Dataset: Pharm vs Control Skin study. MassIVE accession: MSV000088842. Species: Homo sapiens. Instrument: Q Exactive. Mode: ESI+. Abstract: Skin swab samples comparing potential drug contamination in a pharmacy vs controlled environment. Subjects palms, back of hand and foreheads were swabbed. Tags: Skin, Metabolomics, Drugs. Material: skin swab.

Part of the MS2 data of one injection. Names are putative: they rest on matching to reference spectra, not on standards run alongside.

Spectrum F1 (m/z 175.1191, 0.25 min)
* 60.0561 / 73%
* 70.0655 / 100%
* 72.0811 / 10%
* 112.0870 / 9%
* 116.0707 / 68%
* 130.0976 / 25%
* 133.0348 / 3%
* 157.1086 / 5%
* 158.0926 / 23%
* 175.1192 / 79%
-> Putatively Arginine (C6H14N4O2, [M+H]+): N=C(N)NCCCC(N)C(=O)O.
Peak formulas, by exact mass: 70.0655: C4H8N+ loss of C2H7N3O2; 72.0811: C4H10N+ loss of C2H5N3O2; 112.0870: C5H10N3+ loss of CH5NO2; 116.0707: C5H10NO2+ loss of CH5N3; 130.0976: C5H12N3O+ loss of CH3NO; 157.1086: C6H13N4O+ loss of H2O; 158.0926: C6H12N3O2+ loss of NH3; 175.1192: precursor

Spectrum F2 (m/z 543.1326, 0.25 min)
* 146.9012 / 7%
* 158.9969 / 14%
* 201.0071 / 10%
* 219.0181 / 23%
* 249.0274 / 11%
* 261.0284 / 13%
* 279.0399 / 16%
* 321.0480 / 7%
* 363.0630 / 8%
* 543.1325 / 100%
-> No annotation.

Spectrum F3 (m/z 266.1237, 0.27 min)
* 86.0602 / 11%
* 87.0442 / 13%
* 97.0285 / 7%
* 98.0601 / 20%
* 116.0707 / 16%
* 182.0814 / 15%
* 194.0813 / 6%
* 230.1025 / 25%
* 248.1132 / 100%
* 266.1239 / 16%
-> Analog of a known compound (O=CC(NCC(O)CO)C(O)C(O)C(O)CO); mass difference +12.0000, +C. Formula C10H19NO7, [M+H]+. The link is tentative.
Peak formulas, by exact mass: 86.0602: C4H8NO+ loss of C6H12O6; 97.0285: C5H5O2+ loss of C5H15NO5; 98.0601: C5H8NO+ loss of C5H12O6; 116.0707: C5H10NO2+ loss of C5H10O5; 182.0814: C9H12NO3+ loss of CH8O4; 194.0813: C10H12NO3+ loss of H8O4; 230.1025: C10H16NO5+ loss of 2 H2O; 248.1132: C10H18NO6+ loss of H2O; 266.1239: precursor

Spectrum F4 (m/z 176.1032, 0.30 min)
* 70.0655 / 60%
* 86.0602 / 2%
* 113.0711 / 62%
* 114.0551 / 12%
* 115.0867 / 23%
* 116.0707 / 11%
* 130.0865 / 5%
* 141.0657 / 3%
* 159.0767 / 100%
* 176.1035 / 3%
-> Neutral formula C6H13N3O3 ([M+H]+); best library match Citrulline, SMILES N=C(O)NCCCC(N)C(=O)O.
Peak formulas, by exact mass: 70.0655: C4H8N+ loss of C2H6N2O3; 86.0602: C4H8NO+ loss of C2H6N2O2; 113.0711: C5H9N2O+ loss of CH5NO2; 114.0551: C5H8NO2+ loss of CH6N2O; 115.0867: C5H11N2O+ loss of CH3NO2; 116.0707: C5H10NO2+ loss of CH4N2O; 141.0657: C6H9N2O2+ loss of H2O + NH3; 159.0767: C6H11N2O3+ loss of NH3; 176.1035: precursor

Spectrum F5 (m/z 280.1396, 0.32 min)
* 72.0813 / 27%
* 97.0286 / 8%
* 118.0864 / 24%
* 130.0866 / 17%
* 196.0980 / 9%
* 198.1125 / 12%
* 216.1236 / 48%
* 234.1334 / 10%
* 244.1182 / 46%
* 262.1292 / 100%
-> Level 3: related to the [M+H]+ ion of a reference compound, CC(C)(C)C(N)C(=O)OCC(=O)C(O)C(O)C(O)CO, with -CH2 (-14.0157 Da). So [M+H]+ of C11H21NO7. The link is tentative.
Peak formulas, by exact mass: 72.0813: C4H10N+; 97.0286: C5H5O2+ loss of C6H17NO5; 118.0864: C5H12NO2+ loss of C6H10O5; 130.0866: C6H12NO2+ loss of C5H10O5; 196.0980: C10H14NO3+ loss of CH8O4; 198.1125: C10H16NO3+ loss of CH6O4; 216.1236: C10H18NO4+ loss of CH2O2 + H2O; 234.1334: C10H20NO5+ loss of CH2O2; 244.1182: C11H18NO5+ loss of 2 H2O; 262.1292: C11H20NO6+ loss of H2O

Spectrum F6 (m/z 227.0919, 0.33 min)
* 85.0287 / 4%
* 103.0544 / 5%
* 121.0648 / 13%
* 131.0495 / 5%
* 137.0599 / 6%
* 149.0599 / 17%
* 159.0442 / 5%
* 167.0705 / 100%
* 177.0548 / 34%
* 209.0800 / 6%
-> Ion C11H15O5+, likely [M+H]+ of C11H14O5; structure open. Confidence 0.97.
Peak formulas, by exact mass: 85.0287: C4H5O2+ loss of C7H10O3; 103.0544: C8H7+ loss of C3H8O5; 121.0648: C8H9O+ loss of C3H6O4; 131.0495: C9H7O+ loss of C2H8O4; 137.0599: C8H9O2+ loss of C3H6O3; 149.0599: C9H9O2+ loss of C2H6O3; 159.0442: C10H7O2+ loss of CH8O3; 167.0705: C9H11O3+ loss of C2H4O2; 177.0548: C10H9O3+ loss of CH6O2

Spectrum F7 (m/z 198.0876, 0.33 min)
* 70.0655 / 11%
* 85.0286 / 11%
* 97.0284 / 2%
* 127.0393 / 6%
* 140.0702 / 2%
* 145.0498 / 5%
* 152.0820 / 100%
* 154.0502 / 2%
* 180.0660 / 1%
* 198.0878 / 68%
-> Ion C8H12N3O3+, likely [M+H]+ of C8H11N3O3; structure open. Confidence 0.99.
Peak formulas, by exact mass: 70.0655: C4H8N+ loss of C4H4N2O3; 85.0286: C4H5O2+ loss of C4H7N3O; 127.0393: C6H7O3+ loss of C2H5N3; 152.0820: C7H10N3O+ loss of CH2O2; 198.0878: precursor
Candidates for C8H11N3O3 [M+H]+, with the chance of each: N-Acetylhistidine, CC(=O)NC(Cc1cnc[nH]1)C(=O)O 0.46; not listed 0.54

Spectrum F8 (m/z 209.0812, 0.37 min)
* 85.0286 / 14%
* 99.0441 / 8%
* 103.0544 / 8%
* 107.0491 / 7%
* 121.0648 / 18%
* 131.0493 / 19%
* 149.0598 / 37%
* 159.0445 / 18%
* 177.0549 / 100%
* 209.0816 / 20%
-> Composition C11H13O4+; not identified further. Confidence 1.00.
Peak formulas, by exact mass: 85.0286: C4H5O2+ loss of C7H8O2; 99.0441: C5H7O2+ loss of C6H6O2; 103.0544: C8H7+ loss of C3H6O4; 107.0491: C7H7O+ loss of C4H6O3; 121.0648: C8H9O+ loss of C3H4O3; 131.0493: C9H7O+ loss of C2H6O3; 149.0598: C9H9O2+ loss of C2H4O2; 159.0445: C10H7O2+ loss of CH6O2; 177.0549: C10H9O3+ loss of CH4O; 209.0816: precursor

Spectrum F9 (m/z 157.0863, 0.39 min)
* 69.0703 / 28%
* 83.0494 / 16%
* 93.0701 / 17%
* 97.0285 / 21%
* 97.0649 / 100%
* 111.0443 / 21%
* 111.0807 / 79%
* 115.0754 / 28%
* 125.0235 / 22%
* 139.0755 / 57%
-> Composition C8H13O3+; not identified further. Confidence 1.00.
Peak formulas, by exact mass: 69.0703: C5H9+ loss of C3H4O3; 83.0494: C5H7O+ loss of C3H6O2; 93.0701: C7H9+ loss of CH2O2 + H2O; 97.0285: C5H5O2+ loss of C3H8O; 97.0649: C6H9O+ loss of C2H4O2; 111.0443: C6H7O2+ loss of C2H6O; 111.0807: C7H11O+ loss of CH2O2; 115.0754: C6H11O2+ loss of C2H2O; 139.0755: C8H11O2+ loss of H2O

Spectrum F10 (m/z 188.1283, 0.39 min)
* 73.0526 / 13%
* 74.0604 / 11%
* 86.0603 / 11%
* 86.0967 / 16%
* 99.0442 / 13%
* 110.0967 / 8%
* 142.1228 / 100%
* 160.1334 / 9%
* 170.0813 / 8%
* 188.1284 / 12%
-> Composition C9H18NO3+; not identified further. Class: Carboxylic acids and derivatives. Confidence 0.99.
Peak formulas, by exact mass: 74.0604: C3H8NO+ loss of C6H10O2; 86.0603: C4H8NO+ loss of C5H10O2; 86.0967: C5H12N+ loss of C4H6O3; 99.0442: C5H7O2+ loss of C4H11NO; 110.0967: C7H12N+ loss of C2H6O3; 142.1228: C8H16NO+ loss of CH2O2; 160.1334: C8H18NO2+ loss of CO; 188.1284: precursor

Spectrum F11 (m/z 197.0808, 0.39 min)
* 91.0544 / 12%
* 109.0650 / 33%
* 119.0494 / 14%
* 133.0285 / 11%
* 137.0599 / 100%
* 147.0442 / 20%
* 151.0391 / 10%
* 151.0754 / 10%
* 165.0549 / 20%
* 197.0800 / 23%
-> Composition C10H13O4+; not identified further. Confidence 1.00.
Peak formulas, by exact mass: 91.0544: C7H7+ loss of C3H6O4; 109.0650: C7H9O+ loss of C3H4O3; 119.0494: C8H7O+ loss of C2H6O3; 133.0285: C8H5O2+ loss of C2H8O2; 137.0599: C8H9O2+ loss of C2H4O2; 147.0442: C9H7O2+ loss of CH6O2; 151.0391: C8H7O3+ loss of C2H6O; 151.0754: C9H11O2+ loss of CH2O2; 165.0549: C9H9O3+ loss of CH4O; 197.0800: precursor

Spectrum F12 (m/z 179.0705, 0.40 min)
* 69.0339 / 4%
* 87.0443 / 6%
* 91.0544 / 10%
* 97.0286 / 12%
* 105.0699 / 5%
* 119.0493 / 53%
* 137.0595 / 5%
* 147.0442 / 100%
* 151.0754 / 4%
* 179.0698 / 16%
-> Composition C10H11O3+; not identified further. Confidence 1.00.
Peak formulas, by exact mass: 69.0339: C4H5O+ loss of C6H6O2; 87.0443: C4H7O2+ loss of C6H4O; 91.0544: C7H7+ loss of C3H4O3; 97.0286: C5H5O2+ loss of C5H6O; 105.0699: C8H9+ loss of C2H2O3; 119.0493: C8H7O+ loss of C2H4O2; 137.0595: C8H9O2+ loss of C2H2O; 147.0442: C9H7O2+ loss of CH4O; 179.0698: precursor

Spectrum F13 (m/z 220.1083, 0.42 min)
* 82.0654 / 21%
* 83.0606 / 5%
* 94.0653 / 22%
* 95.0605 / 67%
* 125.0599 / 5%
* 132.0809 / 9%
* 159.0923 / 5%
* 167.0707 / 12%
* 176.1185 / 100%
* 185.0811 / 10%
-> Ion C11H14N3O2+, likely [M+H]+ of C11H13N3O2; structure open. Confidence 0.93.
Peak formulas, by exact mass: 82.0654: C5H8N+ loss of C6H6N2O2; 83.0606: C4H7N2+ loss of C7H7NO2; 94.0653: C6H8N+ loss of C5H6N2O2; 95.0605: C5H7N2+ loss of C6H7NO2; 125.0599: C7H9O2+ loss of C4H5N3; 132.0809: C9H10N+ loss of C2H4N2O2; 159.0923: C10H11N2+ loss of CH3NO2; 176.1185: C10H14N3+ loss of CO2

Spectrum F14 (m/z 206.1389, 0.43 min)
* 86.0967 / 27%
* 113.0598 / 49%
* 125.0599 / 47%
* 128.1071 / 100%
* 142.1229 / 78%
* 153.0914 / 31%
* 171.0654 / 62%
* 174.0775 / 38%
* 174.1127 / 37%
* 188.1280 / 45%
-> Ion C9H20NO4+, likely [M+H]+ of C9H19NO4; structure open. Confidence 0.92.
Peak formulas, by exact mass: 86.0967: C5H12N+ loss of C4H8O4; 113.0598: C6H9O2+ loss of C3H11NO2; 125.0599: C7H9O2+ loss of C2H11NO2; 128.1071: C7H14NO+ loss of C2H6O3; 142.1229: C8H16NO+ loss of CH2O2 + H2O; 153.0914: C9H13O2+ loss of 2 H2O + NH3; 174.1127: C8H16NO3+ loss of CH4O; 188.1280: C9H18NO3+ loss of H2O
Candidates for C9H19NO4 [M+H]+, with the chance of each: CC(C)CC(NC(C)C(O)O)C(=O)O 0.08; CCC(C)C(NC(C)C(O)O)C(=O)O 0.06; not listed 0.86

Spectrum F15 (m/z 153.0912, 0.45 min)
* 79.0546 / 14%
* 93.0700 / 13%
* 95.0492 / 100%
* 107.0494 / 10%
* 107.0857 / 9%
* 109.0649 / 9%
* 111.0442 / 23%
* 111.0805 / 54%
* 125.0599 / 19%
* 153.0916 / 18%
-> Composition C9H13O2+; not identified further. Confidence 1.00.
Peak formulas, by exact mass: 79.0546: C6H7+ loss of C3H6O2; 93.0700: C7H9+ loss of C2H4O2; 95.0492: C6H7O+ loss of C3H6O; 107.0494: C7H7O+ loss of C2H6O; 107.0857: C8H11+ loss of CH2O2; 109.0649: C7H9O+ loss of C2H4O; 111.0442: C6H7O2+ loss of C3H6; 111.0805: C7H11O+ loss of C2H2O; 125.0599: C7H9O2+ loss of C2H4; 153.0916: precursor

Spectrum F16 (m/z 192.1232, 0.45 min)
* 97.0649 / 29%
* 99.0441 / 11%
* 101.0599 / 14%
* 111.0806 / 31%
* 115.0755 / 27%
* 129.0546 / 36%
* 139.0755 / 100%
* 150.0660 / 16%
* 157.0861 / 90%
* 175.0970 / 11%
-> Ion C8H18NO4+, likely [M+NH4]+ of C8H14O4; structure open. Confidence 0.99.
Peak formulas, by exact mass: 97.0649: C6H9O+ loss of C2H9NO3; 99.0441: C5H7O2+ loss of C3H11NO2; 101.0599: C5H9O2+ loss of C3H9NO2; 111.0806: C7H11O+ loss of CH7NO3; 115.0755: C6H11O2+ loss of C2H7NO2; 129.0546: C6H9O3+ loss of C2H9NO; 139.0755: C8H11O2+ loss of 2 H2O + NH3; 157.0861: C8H13O3+ loss of H2O + NH3; 175.0970: C8H15O4+ loss of NH3
Candidates for C8H14O4 [M+NH4]+, with the chance of each: Suberic acid, O=C(O)CCCCCCC(=O)O 0.36; not listed 0.64

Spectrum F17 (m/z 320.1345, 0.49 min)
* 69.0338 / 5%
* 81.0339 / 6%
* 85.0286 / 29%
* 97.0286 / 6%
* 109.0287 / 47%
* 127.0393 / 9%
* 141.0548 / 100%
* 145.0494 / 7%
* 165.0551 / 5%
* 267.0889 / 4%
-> Composition C13H22NO8+; not identified further. Class: Organooxygen compounds. Confidence 1.00.
Peak formulas, by exact mass: 69.0338: C4H5O+; 81.0339: C5H5O+; 85.0286: C4H5O2+; 97.0286: C5H5O2+; 109.0287: C6H5O2+; 127.0393: C6H7O3+ loss of C7H15NO5; 141.0548: C7H9O3+ loss of C6H13NO5; 145.0494: C6H9O4+ loss of C7H13NO4; 165.0551: C9H9O3+ loss of C4H13NO5

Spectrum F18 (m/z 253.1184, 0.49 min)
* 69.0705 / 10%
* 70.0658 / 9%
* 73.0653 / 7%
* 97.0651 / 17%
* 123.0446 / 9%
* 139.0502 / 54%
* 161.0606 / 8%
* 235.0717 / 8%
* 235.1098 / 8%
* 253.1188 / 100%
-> Ion C12H17N2O4+, likely [M+H]+ of C12H16N2O4; structure open. Confidence 0.98.
Peak formulas, by exact mass: 69.0705: C5H9+ loss of C7H8N2O4; 70.0658: C4H8N+ loss of C8H9NO4; 73.0653: C4H9O+ loss of C8H8N2O3; 97.0651: C6H9O+ loss of C6H8N2O3; 123.0446: C7H7O2+ loss of C5H10N2O2; 139.0502: C6H7N2O2+ loss of C6H10O2; 161.0606: C10H9O2+ loss of C2H8N2O2; 253.1188: precursor

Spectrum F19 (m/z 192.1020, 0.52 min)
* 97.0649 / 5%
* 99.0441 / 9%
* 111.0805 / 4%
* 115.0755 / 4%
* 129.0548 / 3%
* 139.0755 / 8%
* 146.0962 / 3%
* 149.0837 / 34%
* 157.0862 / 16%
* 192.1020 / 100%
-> Composition C11H14NO2+; not identified further. Confidence 0.98.
Peak formulas, by exact mass: 97.0649: C6H9O+ loss of C5H5NO; 99.0441: C5H7O2+ loss of C6H7N; 111.0805: C7H11O+ loss of C4H3NO; 115.0755: C6H11O2+ loss of C5H3N; 139.0755: C8H11O2+ loss of C3H3N; 146.0962: C10H12N+ loss of CH2O2; 149.0837: C9H11NO+•; 192.1020: precursor

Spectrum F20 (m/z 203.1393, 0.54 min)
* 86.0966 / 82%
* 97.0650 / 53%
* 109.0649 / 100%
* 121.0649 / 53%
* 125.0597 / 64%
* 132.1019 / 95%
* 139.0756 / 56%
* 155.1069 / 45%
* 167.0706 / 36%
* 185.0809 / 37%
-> Ion C9H19N2O3+, likely [M+H]+ of C9H18N2O3; structure open. Confidence 0.99.
Peak formulas, by exact mass: 86.0966: C5H12N+ loss of C4H7NO3; 97.0650: C6H9O+ loss of C3H10N2O2; 109.0649: C7H9O+ loss of C2H10N2O2; 121.0649: C8H9O+ loss of CH10N2O2; 125.0597: C7H9O2+ loss of C2H10N2O; 132.1019: C6H14NO2+ loss of C3H5NO; 139.0756: C8H11O2+ loss of CH8N2O
